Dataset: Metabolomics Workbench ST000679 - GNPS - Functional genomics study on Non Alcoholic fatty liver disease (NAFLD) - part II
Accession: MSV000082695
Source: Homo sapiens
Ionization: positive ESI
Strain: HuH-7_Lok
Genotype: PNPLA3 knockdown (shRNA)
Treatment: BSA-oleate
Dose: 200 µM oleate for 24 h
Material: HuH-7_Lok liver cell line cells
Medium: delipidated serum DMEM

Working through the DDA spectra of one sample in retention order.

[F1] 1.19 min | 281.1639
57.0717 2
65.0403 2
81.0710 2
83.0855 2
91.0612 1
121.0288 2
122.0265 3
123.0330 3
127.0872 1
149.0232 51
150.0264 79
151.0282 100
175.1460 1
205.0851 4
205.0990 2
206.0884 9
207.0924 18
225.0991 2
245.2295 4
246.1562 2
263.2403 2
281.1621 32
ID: Not annotated.

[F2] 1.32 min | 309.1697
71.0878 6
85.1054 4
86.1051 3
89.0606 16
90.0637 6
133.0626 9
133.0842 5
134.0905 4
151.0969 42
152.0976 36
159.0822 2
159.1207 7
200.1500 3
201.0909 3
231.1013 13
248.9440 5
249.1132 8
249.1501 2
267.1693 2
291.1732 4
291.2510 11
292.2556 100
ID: No confident match or formula.

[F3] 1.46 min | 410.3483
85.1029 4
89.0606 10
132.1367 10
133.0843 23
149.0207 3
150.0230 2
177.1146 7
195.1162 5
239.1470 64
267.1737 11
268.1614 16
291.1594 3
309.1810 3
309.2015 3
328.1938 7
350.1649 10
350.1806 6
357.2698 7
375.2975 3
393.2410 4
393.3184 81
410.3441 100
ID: Not annotated.

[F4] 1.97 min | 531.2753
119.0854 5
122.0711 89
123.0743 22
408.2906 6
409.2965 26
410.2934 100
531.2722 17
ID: Unknown.

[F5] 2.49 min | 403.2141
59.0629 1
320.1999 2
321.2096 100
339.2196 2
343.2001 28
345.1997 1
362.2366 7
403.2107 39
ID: No annotation.

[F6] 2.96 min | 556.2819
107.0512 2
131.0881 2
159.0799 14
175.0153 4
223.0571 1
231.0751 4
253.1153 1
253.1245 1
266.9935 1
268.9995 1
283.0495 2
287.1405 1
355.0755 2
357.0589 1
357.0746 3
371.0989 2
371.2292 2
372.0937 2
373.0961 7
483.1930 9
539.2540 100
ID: No annotation.

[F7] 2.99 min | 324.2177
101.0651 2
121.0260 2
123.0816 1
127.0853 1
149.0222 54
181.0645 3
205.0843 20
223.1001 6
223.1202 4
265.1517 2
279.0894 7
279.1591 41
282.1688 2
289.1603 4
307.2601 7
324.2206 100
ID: Not annotated.

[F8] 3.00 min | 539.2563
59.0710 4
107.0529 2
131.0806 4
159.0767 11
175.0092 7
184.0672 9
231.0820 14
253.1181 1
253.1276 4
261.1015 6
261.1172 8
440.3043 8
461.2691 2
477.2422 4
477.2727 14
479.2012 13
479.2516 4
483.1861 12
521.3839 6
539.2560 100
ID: Unknown.
